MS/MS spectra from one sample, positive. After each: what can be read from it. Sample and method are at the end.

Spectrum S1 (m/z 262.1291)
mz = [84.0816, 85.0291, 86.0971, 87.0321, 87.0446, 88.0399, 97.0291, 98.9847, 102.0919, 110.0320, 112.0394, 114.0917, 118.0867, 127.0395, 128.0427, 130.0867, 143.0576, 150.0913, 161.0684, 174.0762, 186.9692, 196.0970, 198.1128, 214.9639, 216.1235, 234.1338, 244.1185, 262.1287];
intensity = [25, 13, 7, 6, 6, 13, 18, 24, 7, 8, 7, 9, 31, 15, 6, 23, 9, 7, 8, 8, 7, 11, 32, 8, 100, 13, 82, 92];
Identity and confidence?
The ion is C11H20NO6+. Likely class: Carboxylic acids and derivatives. (p = 1.00). RT = 39 s.
Chance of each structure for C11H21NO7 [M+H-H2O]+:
N-(1-Deoxy-1-fructosyl)valine, CC(C)C(NCC1(O)OC(CO)C(O)C1O)C(=O)O: 0.15
CC(C)C(NCC(=O)C(O)C(O)C(O)CO)C(=O)O: 0.10
N-(1-deoxy-fructopyranos-1-yl)-valine betaine, CC(C)C(NCC1(O)OCC(O)C(O)C1O)C(=O)O: 0.04
none of these: 0.71
Peak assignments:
84.0816 = C5H10N+
85.0291 = C4H5O2+
86.0971 = C5H12N+
87.0446 = C4H7O2+
88.0399 = C3H6NO2+
97.0291 = C5H5O2+
102.0919 = C5H12NO+
112.0394 = C5H6NO2+
114.0917 = C6H12NO+
118.0867 = C5H12NO2+
127.0395 = C6H7O3+
130.0867 = C6H12NO2+
150.0913 = C9H12NO+
174.0762 = C7H12NO4+ (C4H8O2 lost)
196.0970 = C10H14NO3+ (CH6O3 lost)
198.1128 = C10H16NO3+ (CH2O2 + H2O lost)
216.1235 = C10H18NO4+ (CH2O2 lost)
234.1338 = C10H20NO5+ (CO lost)
244.1185 = C11H18NO5+ (H2O lost)
262.1287 = C11H20NO6+ precursor

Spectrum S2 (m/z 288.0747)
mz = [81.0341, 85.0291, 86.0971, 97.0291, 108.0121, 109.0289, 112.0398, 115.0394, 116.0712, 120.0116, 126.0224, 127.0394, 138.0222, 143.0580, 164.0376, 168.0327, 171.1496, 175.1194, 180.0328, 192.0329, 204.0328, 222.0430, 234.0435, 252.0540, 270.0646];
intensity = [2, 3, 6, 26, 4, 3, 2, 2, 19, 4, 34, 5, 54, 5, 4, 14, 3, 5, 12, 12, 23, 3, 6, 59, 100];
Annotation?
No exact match. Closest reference: a known compound, O=S(=O)(O)CCNCC(O)C(O)C(O)CO ([M+H]+ 260.0798), shifted by +27.9949 (+CO). 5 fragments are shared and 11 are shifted. So [M+H]+ of C8H17NO8S. The formula is firmer than the structure. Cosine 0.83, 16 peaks. RT = 38 s.
Peak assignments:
81.0341 = C5H5O+
97.0291 = C5H5O2+
108.0121 = C2H6NO2S+
109.0289 = C6H5O2+
120.0116 = C3H6NO2S+
126.0224 = C2H8NO3S+
127.0394 = C6H7O3+
138.0222 = C3H8NO3S+
164.0376 = C5H10NO3S+
168.0327 = C4H10NO4S+
180.0328 = C5H10NO4S+
192.0329 = C6H10NO4S+ (C2H8O4 lost)
204.0328 = C7H10NO4S+ (CH8O4 lost)
234.0435 = C8H12NO5S+ (3 H2O lost)
252.0540 = C8H14NO6S+ (2 H2O lost)
270.0646 = C8H16NO7S+ (H2O lost)

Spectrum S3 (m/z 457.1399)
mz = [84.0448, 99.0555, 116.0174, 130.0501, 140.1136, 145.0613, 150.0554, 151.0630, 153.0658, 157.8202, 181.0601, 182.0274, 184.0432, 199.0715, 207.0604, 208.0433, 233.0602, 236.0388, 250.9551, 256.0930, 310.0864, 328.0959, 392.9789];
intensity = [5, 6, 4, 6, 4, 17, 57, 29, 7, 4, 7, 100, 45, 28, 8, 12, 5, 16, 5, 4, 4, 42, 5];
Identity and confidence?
Ion C18H25N4O8S+, likely [M+H]+ of C18H24N4O8S; structure open. Likely class: Carboxylic acids and derivatives. (p = 0.97). RT = 40 s.
Chance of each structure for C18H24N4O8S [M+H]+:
NC(CCC(=O)NC(CSc1c(O)c(O)cc2c1CCN2)C(=O)NCC(=O)O)C(=O)O: 0.06
acetaminophen glutathione conjugate, CC(=O)Nc1ccc(O)c(SCC(NC(=O)CCC(N)C(=O)O)C(=O)NCC(=O)O)c1: 0.04
NC(CCC(=O)NC(CSc1c(O)c(O)cc2c1NCC2)C(=O)NCC(=O)O)C(=O)O: 0.03
none of these: 0.87
Peak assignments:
84.0448 = C4H6NO+
99.0555 = C4H7N2O+
130.0501 = C5H8NO3+
145.0613 = C5H9N2O3+
150.0554 = C8H8NO2+
151.0630 = C6H7N4O+
182.0274 = C8H8NO2S+
184.0432 = C8H10NO2S+
199.0715 = C8H11N2O4+
207.0604 = C10H11N2OS+
208.0433 = C10H10NO2S+
236.0388 = C11H10NO3S+
310.0864 = C13H16N3O4S+

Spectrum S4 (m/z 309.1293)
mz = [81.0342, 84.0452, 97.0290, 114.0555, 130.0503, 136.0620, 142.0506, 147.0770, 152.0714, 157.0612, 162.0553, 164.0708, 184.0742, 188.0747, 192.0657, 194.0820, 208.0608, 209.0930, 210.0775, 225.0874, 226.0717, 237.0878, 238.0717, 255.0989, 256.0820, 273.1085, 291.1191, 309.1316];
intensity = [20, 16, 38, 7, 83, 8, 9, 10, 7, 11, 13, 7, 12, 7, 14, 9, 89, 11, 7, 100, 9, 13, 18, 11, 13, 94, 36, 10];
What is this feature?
Ion C11H21N2O8+, likely [M+H]+ of C11H20N2O8; structure open. Likely class: Carboxylic acids and derivatives. (p = 0.99). RT = 39 s.
Chance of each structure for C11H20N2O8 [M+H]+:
NC(=O)CCC(NCC(=O)C(O)C(O)C(O)CO)C(=O)O: 0.45
NC(=O)CCC(NC(C=O)C(O)C(O)C(O)CO)C(=O)O (in silico): 0.03
none of these: 0.52
Peak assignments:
81.0342 = C5H5O+
84.0452 = C4H6NO+
97.0290 = C5H5O2+
114.0555 = C5H8NO2+
130.0503 = C5H8NO3+
136.0620 = C4H10NO4+
142.0506 = C6H8NO3+
147.0770 = C5H11N2O3+
152.0714 = C8H10NO2+
157.0612 = C6H9N2O3+
162.0553 = C9H8NO2+
164.0708 = C9H10NO2+
184.0742 = C9H12O4+•
192.0657 = C10H10NO3+
194.0820 = C10H12NO3+
208.0608 = C10H10NO4+
209.0930 = C10H13N2O3+
210.0775 = C10H12NO4+ (CH9NO4 lost)
225.0874 = C10H13N2O4+ (CH8O4 lost)
226.0717 = C10H12NO5+ (CH9NO3 lost)
237.0878 = C11H13N2O4+ (H8O4 lost)
238.0717 = C11H12NO5+ (H9NO3 lost)
255.0989 = C11H15N2O5+ (3 H2O lost)
256.0820 = C11H14NO6+ (2 H2O + NH3 lost)
273.1085 = C11H17N2O6+ (2 H2O lost)
291.1191 = C11H19N2O7+ (H2O lost)
309.1316 = C11H21N2O8+ precursor

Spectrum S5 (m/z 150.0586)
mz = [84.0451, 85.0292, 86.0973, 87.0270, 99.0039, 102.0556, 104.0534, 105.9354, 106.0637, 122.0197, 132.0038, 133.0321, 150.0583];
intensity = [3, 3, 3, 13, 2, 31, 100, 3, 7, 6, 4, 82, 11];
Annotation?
The ion is C5H12NO2S+. Likely class: Carboxylic acids and derivatives. (p = 1.00). RT = 49 s.
Peak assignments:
87.0270 = C4H7S+ (CH5NO2 lost)
102.0556 = C4H8NO2+ (CH4S lost)
104.0534 = C4H10NS+ (CH2O2 lost)
133.0321 = C5H9O2S+ (NH3 lost)
150.0583 = C5H12NO2S+ precursor

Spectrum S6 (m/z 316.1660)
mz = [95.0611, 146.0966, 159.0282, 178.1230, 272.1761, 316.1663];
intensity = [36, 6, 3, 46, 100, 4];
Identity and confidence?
Tentative composition C17H22N3O3+. (p = 0.66). RT = 58 s.
Peak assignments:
95.0611 = C5H7N2+
146.0966 = C10H12N+
178.1230 = C11H16NO+
272.1761 = C16H22N3O+ (CO2 lost)
316.1663 = C17H22N3O3+ precursor

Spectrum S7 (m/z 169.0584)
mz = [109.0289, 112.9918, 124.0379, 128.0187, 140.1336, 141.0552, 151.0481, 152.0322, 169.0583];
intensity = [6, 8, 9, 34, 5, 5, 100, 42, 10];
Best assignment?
C5H10N2O3, seen as [M+Na]+; assigned to Glutamine, NC(=O)CCC(N)C(=O)O. Likely class: Carboxylic acids and derivatives. (p = 0.91). RT = 36 s.
Chance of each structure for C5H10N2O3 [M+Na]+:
Glutamine, NC(=O)CCC(N)C(=O)O: 0.91
none of these: 0.09
Peak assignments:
124.0379 = C4H7NNaO2+ (CH3NO lost)
151.0481 = C5H8N2NaO2+ (H2O lost)
152.0322 = C5H7NNaO3+ (NH3 lost)
169.0583 = C5H10N2NaO3+ precursor

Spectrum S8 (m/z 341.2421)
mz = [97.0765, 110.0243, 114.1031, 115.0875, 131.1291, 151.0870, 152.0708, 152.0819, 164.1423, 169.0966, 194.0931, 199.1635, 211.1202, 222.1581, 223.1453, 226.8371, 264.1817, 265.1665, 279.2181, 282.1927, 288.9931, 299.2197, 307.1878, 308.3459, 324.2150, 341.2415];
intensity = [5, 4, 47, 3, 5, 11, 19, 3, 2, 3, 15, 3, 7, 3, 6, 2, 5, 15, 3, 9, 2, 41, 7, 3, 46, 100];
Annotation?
Ion C14H29N8O2+, likely [M+H]+ of C14H28N8O2; structure open. (p = 0.98). RT = 52 s.
Peak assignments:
97.0765 = C5H9N2+
110.0243 = C5H4NO2+
114.1031 = C5H12N3+
115.0875 = C5H11N2O+
131.1291 = C5H15N4+
151.0870 = C8H11N2O+
152.0708 = C8H10NO2+
152.0819 = C7H10N3O+
194.0931 = C9H12N3O2+
211.1202 = C9H15N4O2+
264.1817 = C11H20N8+•
299.2197 = C13H27N6O2+ (CH2N2 lost)
324.2150 = C14H26N7O2+ (NH3 lost)
341.2415 = C14H29N8O2+ precursor

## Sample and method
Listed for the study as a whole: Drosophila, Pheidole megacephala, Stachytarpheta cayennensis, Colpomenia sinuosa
Mass spectrometer: Q Exactive
Extract: methanol-water (4:1)
Latitude and longitude as deposited: 21.64 N, 158.06 W
Material: insect
Method: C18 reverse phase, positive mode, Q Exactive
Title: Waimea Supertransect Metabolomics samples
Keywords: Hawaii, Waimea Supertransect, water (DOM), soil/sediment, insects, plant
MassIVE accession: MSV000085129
